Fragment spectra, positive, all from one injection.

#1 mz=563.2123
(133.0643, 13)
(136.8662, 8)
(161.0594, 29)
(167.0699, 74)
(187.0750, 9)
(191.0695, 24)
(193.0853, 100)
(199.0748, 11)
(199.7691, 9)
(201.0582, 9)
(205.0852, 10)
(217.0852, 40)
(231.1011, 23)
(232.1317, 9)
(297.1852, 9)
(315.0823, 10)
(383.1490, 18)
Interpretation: The ion is C28H35O12+. Confidence 1.00. Observed at 8.9 min.
Fragment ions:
231.1011 C14H15O3+
217.0852 C13H13O3+
205.0852 C12H13O3+
199.0748 C13H11O2+
193.0853 C11H13O3+
191.0695 C11H11O3+
187.0750 C12H11O2+
167.0699 C9H11O3+
161.0594 C10H9O2+
133.0643 C9H9O+

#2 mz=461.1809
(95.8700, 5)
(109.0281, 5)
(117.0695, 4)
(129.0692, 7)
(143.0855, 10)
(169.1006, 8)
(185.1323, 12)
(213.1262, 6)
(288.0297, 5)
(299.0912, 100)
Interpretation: Ion C24H29O9+; neutral C24H28O9, RDBE 11; structure open. Observed at 11.1 min.
Fragment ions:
299.0912 C17H15O5+
213.1262 C15H17O+
185.1323 C14H17+
169.1006 C13H13+
143.0855 C11H11+
129.0692 C10H9+
117.0695 C9H9+
109.0281 C6H5O2+

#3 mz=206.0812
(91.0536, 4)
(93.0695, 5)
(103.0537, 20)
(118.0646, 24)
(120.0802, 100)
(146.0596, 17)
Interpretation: The ion is C11H12NO3+. Confidence 1.00. Observed at 9.3 min.
Fragment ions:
146.0596 C9H8NO+
120.0802 C8H10N+
118.0646 C8H8N+
103.0537 C8H7+
93.0695 C7H9+
91.0536 C7H7+
Possible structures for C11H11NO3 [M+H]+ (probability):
12% 3-(2,3-dihydroindol-1-yl)-3-oxopropanoic acid, O=C(O)CC(=O)N1CCc2ccccc21
3% O=C(O)CC(=O)NC=Cc1ccccc1 (in silico)
85% other

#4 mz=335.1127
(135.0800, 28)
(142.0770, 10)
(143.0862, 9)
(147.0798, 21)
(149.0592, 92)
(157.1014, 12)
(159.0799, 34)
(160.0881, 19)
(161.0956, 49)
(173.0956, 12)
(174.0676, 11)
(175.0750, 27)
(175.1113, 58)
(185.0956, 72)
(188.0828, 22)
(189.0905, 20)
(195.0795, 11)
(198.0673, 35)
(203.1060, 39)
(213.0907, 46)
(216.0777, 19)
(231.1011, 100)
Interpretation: C17H19O7+; most likely C17H18O7 as [M+H]+. No structure assigned. Confidence 0.92. Observed at 10.2 min.
Fragment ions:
231.1011 C14H15O3+
216.0777 C13H12O3+•
213.0907 C14H13O2+
203.1060 C13H15O2+
198.0673 C13H10O2+•
195.0795 C14H11O+
189.0905 C12H13O2+
188.0828 C12H12O2+•
185.0956 C13H13O+
175.1113 C12H15O+
175.0750 C11H11O2+
174.0676 C11H10O2+•
173.0956 C12H13O+
161.0956 C11H13O+
160.0881 C11H12O+•
159.0799 C11H11O+
157.1014 C12H13+
149.0592 C9H9O2+
147.0798 C10H11O+
142.0770 C11H10+•
135.0800 C9H11O+

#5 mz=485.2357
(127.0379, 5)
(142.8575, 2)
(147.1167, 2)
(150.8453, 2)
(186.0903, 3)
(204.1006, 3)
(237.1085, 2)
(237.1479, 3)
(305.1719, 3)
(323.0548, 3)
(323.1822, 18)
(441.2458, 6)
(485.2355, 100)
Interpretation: C22H38NaO10+; most likely C22H38O10 as [M+Na]+. No structure assigned. Confidence 0.91. Observed at 10.0 min.
Fragment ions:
485.2355 precursor
323.1822 C16H28NaO5+
305.1719 C16H26NaO4+
237.1479 C14H21O3+
237.1085 C11H18NaO4+
147.1167 C11H15+
127.0379 C6H7O3+

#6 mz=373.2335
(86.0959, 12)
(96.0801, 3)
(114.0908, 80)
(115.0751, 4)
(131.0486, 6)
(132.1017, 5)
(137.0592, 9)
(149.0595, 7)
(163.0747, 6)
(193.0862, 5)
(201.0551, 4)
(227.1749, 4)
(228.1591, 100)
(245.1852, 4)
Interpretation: C18H33N2O6+; most likely C18H32N2O6 as [M+H]+. No structure assigned. Confidence 0.94. Observed at 8.9 min.
Fragment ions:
245.1852 C12H25N2O3+
228.1591 C12H22NO3+
193.0862 C11H13O3+
163.0747 C10H11O2+
149.0595 C9H9O2+
137.0592 C8H9O2+
132.1017 C6H14NO2+
131.0486 C9H7O+
115.0751 C6H11O2+
114.0908 C6H12NO+
86.0959 C5H12N+

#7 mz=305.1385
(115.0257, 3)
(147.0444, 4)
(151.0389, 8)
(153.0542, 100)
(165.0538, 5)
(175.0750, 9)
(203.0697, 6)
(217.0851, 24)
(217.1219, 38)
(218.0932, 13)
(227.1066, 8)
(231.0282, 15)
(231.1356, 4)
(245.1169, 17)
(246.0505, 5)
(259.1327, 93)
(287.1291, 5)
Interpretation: The ion is C17H21O5+. Confidence 1.00. Observed at 8.8 min.
Fragment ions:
259.1327 C16H19O3+
245.1169 C15H17O3+
227.1066 C15H15O2+
218.0932 C13H14O3+•
217.1219 C14H17O2+
217.0851 C13H13O3+
203.0697 C12H11O3+
175.0750 C11H11O2+
165.0538 C9H9O3+
153.0542 C8H9O3+
151.0389 C8H7O3+
147.0444 C9H7O2+

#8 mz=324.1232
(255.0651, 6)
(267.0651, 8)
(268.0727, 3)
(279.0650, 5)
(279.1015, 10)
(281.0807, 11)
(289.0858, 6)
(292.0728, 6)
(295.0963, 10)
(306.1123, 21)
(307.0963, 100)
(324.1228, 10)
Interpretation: The ion is C19H18NO4+. Confidence 1.00. Observed at 8.7 min.
Fragment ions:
324.1228 precursor
307.0963 C19H15O4+
306.1123 C19H16NO3+
295.0963 C18H15O4+
289.0858 C19H13O3+
281.0807 C17H13O4+
279.1015 C18H15O3+
279.0650 C17H11O4+
267.0651 C16H11O4+
255.0651 C15H11O4+

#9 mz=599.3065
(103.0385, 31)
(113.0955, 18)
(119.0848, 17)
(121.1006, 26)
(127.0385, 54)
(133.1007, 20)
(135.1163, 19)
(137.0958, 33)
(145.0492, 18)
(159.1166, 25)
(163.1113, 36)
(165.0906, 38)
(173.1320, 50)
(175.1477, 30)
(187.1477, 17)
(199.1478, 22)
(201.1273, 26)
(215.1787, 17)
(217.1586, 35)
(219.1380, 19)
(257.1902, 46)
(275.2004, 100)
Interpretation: The ion is C30H47O12+. Confidence 0.99. Observed at 10.8 min.
Fragment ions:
275.2004 C18H27O2+
219.1380 C14H19O2+
217.1586 C15H21O+
215.1787 C16H23+
201.1273 C14H17O+
199.1478 C15H19+
187.1477 C14H19+
175.1477 C13H19+
173.1320 C13H17+
165.0906 C10H13O2+
163.1113 C11H15O+
159.1166 C12H15+
145.0492 C6H9O4+
137.0958 C9H13O+
135.1163 C10H15+
133.1007 C10H13+
127.0385 C6H7O3+
121.1006 C9H13+
119.0848 C9H11+
113.0955 C7H13O+
103.0385 C4H7O3+

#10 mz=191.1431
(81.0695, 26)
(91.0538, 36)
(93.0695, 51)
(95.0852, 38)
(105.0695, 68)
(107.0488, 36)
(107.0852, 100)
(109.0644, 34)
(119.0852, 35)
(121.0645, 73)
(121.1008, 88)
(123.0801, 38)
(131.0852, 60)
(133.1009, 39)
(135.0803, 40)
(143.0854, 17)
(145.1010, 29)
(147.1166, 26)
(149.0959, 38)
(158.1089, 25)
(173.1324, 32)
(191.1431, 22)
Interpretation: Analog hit: Dihydrojasmonic Acid | CCCCCC1C(=O)CCC1CC(=O)O | [M+H-2H2O]+ | delta +14.0157 | +CH2. That gives C13H19O+. Suggests one more CH2 (methylated form or homolog). The link is tentative. Observed at 8.7 min.
Fragment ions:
191.1431 precursor
173.1324 C13H17+
158.1089 C12H14+•
149.0959 C10H13O+
147.1166 C11H15+
145.1010 C11H13+
143.0854 C11H11+
135.0803 C9H11O+
133.1009 C10H13+
131.0852 C10H11+
123.0801 C8H11O+
121.1008 C9H13+
121.0645 C8H9O+
119.0852 C9H11+
109.0644 C7H9O+
107.0852 C8H11+
107.0488 C7H7O+
105.0695 C8H9+
95.0852 C7H11+
93.0695 C7H9+
91.0538 C7H7+
81.0695 C6H9+

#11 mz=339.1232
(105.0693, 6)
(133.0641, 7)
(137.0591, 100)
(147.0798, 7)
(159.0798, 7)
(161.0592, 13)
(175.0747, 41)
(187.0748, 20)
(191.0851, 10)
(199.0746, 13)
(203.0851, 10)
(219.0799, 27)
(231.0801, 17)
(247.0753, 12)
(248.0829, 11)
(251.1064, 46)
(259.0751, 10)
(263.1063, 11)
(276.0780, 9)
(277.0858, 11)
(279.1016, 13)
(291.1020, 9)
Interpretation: The ion is C20H19O5+. Confidence 0.99. Observed at 9.9 min.
Fragment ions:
277.0858 C18H13O3+
263.1063 C18H15O2+
259.0751 C18H11O2+
251.1064 C17H15O2+
248.0829 C17H12O2+•
247.0753 C17H11O2+
231.0801 C17H11O+
219.0799 C16H11O+
203.0851 C16H11+
199.0746 C13H11O2+
191.0851 C15H11+
187.0748 C12H11O2+
175.0747 C11H11O2+
161.0592 C10H9O2+
159.0798 C11H11O+
147.0798 C10H11O+
137.0591 C8H9O2+
133.0641 C9H9O+
105.0693 C8H9+

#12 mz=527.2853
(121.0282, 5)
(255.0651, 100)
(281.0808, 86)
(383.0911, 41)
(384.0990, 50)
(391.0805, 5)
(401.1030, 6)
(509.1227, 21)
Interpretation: No confident match or formula. Observed at 10.9 min.

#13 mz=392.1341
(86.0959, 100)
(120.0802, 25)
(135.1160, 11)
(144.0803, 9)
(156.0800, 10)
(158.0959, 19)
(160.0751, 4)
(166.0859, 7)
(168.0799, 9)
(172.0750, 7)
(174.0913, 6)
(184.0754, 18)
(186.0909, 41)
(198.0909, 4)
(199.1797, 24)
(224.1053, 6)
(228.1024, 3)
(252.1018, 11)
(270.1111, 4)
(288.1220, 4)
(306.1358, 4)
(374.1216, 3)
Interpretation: Best ion formula, uncertain: C19H22NO8+. Confidence 0.54. Observed at 9.9 min.
Fragment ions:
252.1018 C16H14NO2+
224.1053 C15H14NO+
186.0909 C12H12NO+
184.0754 C12H10NO+
174.0913 C11H12NO+
172.0750 C11H10NO+
168.0799 C12H10N+
166.0859 C9H12NO2+
158.0959 C11H12N+
156.0800 C11H10N+
144.0803 C10H10N+
135.1160 C10H15+
120.0802 C8H10N+
86.0959 C5H12N+

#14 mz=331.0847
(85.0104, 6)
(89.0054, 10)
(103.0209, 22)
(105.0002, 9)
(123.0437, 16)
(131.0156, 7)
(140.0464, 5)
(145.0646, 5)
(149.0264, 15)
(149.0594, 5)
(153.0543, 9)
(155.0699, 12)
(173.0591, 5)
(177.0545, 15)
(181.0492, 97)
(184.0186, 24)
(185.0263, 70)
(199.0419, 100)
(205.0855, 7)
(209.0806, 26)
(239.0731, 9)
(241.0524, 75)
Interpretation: C14H19O7S+; most likely C14H18O7S as [M+H]+. No structure assigned. Class: Organooxygen compounds. Confidence 0.97. Observed at 8.6 min.
Fragment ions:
241.0524 C11H13O4S+
239.0731 C12H15O3S+
209.0806 C11H13O4+
205.0855 C12H13O3+
199.0419 C9H11O3S+
185.0263 C8H9O3S+
184.0186 C8H8O3S+•
181.0492 C9H9O4+
177.0545 C10H9O3+
173.0591 C11H9O2+
155.0699 C8H11O3+
153.0543 C8H9O3+
149.0594 C9H9O2+
149.0264 C5H9O3S+
145.0646 C10H9O+
131.0156 C5H7O2S+
123.0437 C7H7O2+
105.0002 C3H5O2S+
103.0209 C4H7OS+
89.0054 C3H5OS+
85.0104 C4H5S+
Possible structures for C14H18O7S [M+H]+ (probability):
15% COc1cc(C(=O)CCSCC(O)C(=O)O)cc(OC)c1O (in silico)
85% other

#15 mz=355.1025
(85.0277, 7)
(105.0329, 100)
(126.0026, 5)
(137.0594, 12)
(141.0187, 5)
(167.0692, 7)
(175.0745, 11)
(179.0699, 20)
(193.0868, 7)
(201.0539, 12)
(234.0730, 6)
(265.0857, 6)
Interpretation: The ion is C16H19O9+. Confidence 0.99. Observed at 8.8 min.
Fragment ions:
201.0539 C12H9O3+
179.0699 C10H11O3+
175.0745 C11H11O2+
167.0692 C9H11O3+
141.0187 C6H5O4+
137.0594 C8H9O2+
105.0329 C7H5O+
85.0277 C4H5O2+
Possible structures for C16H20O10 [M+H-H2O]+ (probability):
30% O=C(OCC(O)COC1OC(C(=O)O)C(O)C(O)C1O)c1ccccc1
70% other

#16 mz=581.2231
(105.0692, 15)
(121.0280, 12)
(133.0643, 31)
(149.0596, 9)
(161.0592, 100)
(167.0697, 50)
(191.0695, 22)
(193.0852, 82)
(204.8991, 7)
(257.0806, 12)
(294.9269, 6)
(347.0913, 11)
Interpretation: The ion is C28H37O13+. Confidence 1.00. Observed at 8.9 min.
Fragment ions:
257.0806 C15H13O4+
193.0852 C11H13O3+
191.0695 C11H11O3+
167.0697 C9H11O3+
161.0592 C10H9O2+
149.0596 C9H9O2+
133.0643 C9H9O+
121.0280 C7H5O2+
105.0692 C8H9+

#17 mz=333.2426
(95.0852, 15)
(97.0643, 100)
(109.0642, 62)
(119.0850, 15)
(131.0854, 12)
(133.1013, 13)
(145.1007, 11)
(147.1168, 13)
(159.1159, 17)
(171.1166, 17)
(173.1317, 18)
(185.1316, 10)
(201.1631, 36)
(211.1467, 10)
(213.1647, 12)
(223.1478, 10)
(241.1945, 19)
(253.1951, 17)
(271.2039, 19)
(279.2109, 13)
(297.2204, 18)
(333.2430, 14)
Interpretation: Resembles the [M+H]+ spectrum of Testosterone propionate (CCC(=O)OC1CCC2C3CC=C4CC(=O)CCC4(C)C3CCC12C, m/z 345.2424); the precursor differs by -C. Ion C21H33O3+, neutral C21H32O3. Treat the relationship as a lead only. Observed at 9.4 min.
Fragment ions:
333.2430 precursor
271.2039 C19H27O+
253.1951 C19H25+
241.1945 C18H25+
201.1631 C15H21+
185.1316 C14H17+
173.1317 C13H17+
171.1166 C13H15+
159.1159 C12H15+
147.1168 C11H15+
145.1007 C11H13+
133.1013 C10H13+
131.0854 C10H11+
119.0850 C9H11+
109.0642 C7H9O+
97.0643 C6H9O+
95.0852 C7H11+

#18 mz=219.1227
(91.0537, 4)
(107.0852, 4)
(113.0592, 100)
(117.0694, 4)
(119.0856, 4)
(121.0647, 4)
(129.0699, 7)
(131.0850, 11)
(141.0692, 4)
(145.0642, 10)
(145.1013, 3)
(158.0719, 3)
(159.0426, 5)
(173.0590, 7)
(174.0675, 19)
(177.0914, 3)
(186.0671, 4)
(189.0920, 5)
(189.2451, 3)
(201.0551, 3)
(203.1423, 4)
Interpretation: C10H19O5+; most likely C10H18O5 as [M+H]+. No structure assigned. Confidence 0.98. Observed at 9.8 min.
Fragment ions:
129.0699 C10H9+
117.0694 C9H9+
113.0592 C6H9O2+
107.0852 C8H11+
91.0537 C7H7+
Possible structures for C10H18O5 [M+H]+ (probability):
9% 2-[2-(2-hydroxyethoxy)ethoxy]ethyl 2-methylprop-2-enoate, C=C(C)C(=O)OCCOCCOCCO
5% O=C(OCCOCCOCCO)C1CC1 (in silico)
86% other

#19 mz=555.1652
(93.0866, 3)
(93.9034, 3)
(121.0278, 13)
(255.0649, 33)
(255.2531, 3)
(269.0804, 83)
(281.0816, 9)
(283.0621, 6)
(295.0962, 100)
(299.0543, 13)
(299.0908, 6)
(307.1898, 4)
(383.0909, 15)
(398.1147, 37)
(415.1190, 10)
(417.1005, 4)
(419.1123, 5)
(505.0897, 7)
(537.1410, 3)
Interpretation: Best formula C23H28FN4O9P as [M+H]+; not identified further. Observed at 10.9 min.
Fragment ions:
415.1190 C21H21FN2O4P+

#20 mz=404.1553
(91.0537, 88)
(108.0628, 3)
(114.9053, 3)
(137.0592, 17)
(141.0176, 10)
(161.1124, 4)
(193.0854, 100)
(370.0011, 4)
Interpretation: C17H26NO10+; most likely C17H22O10 as [M+NH4]+. No structure assigned. Class: Organooxygen compounds. Confidence 0.98. Observed at 9.1 min.
Fragment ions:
193.0854 C11H13O3+
141.0176 C6H5O4+
137.0592 C8H9O2+
91.0537 C7H7+
Possible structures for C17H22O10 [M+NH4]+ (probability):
7% O=C(Cc1ccccc1)OCC(CO)OC1OC(C(=O)O)C(O)C(O)C1O (in silico)
4% O=C(Cc1ccccc1)OCC(O)COC1OC(C(=O)O)C(O)C(O)C1O (in silico)
89% other

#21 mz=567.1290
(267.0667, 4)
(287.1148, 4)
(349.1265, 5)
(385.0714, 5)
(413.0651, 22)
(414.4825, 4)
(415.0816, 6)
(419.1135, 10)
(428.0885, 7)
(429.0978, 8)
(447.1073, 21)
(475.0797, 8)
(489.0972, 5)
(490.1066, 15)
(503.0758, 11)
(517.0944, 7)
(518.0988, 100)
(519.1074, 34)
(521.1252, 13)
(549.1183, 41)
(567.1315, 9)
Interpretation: C32H23O10+; most likely C32H22O10 as [M+H]+. No structure assigned. Confidence 0.94. Observed at 10.5 min.
Fragment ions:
567.1315 precursor
518.0988 C31H18O8+•
475.0797 C29H15O7+
413.0651 C24H13O7+

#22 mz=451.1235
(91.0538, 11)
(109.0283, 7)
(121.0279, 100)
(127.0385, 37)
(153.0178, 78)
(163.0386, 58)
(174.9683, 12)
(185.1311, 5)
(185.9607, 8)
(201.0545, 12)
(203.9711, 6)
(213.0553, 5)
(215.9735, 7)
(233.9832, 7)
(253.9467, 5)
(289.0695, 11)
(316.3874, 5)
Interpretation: C21H23O11+; most likely C21H22O11 as [M+H]+. No structure assigned. Class: Flavonoids. Confidence 0.98. Observed at 9.2 min.
Fragment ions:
289.0695 C15H13O6+
201.0545 C12H9O3+
185.1311 C14H17+
163.0386 C9H7O3+
153.0178 C7H5O4+
127.0385 C6H7O3+
121.0279 C7H5O2+
109.0283 C6H5O2+
91.0538 C7H7+

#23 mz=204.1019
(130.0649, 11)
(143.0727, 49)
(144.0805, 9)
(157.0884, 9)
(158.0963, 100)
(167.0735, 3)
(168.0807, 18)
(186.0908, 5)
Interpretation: The ion is C12H14NO2+. Confidence 1.00. Observed at 10.0 min.
Fragment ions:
186.0908 C12H12NO+
168.0807 C12H10N+
158.0963 C11H12N+
144.0805 C10H10N+
143.0727 C10H9N+•
130.0649 C9H8N+

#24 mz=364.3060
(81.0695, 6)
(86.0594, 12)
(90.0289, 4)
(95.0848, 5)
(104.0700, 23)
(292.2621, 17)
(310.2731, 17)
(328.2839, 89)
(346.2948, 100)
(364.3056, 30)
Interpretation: C19H42NO5+; most likely C19H41NO5 as [M+H]+. No structure assigned. Confidence 0.97. Observed at 10.4 min.
Fragment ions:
364.3056 precursor
346.2948 C19H40NO4+
328.2839 C19H38NO3+
310.2731 C19H36NO2+
292.2621 C19H34NO+
104.0700 C4H10NO2+
95.0848 C7H11+
86.0594 C4H8NO+
81.0695 C6H9+
Possible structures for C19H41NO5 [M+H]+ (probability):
13% 1-amino-11,15-dimethylheptadeca-2,4,5,13,14-pentol, CCC(C)C(O)C(O)CC(C)CCCCCC(O)C(O)CC(O)CN
87% other

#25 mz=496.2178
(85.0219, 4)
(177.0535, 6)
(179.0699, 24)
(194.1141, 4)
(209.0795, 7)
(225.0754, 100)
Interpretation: C24H34NO10+; most likely C24H30O10 as [M+NH4]+. No structure assigned. Confidence 0.92. Observed at 8.8 min.
Fragment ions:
225.0754 C11H13O5+
209.0795 C11H13O4+
179.0699 C10H11O3+
177.0535 C10H9O3+

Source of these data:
Acquired on: Orbitrap Fusion
Method: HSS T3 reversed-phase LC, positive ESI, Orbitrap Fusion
Run type: pooled QC
Title: Sorghum Root Metabolomics
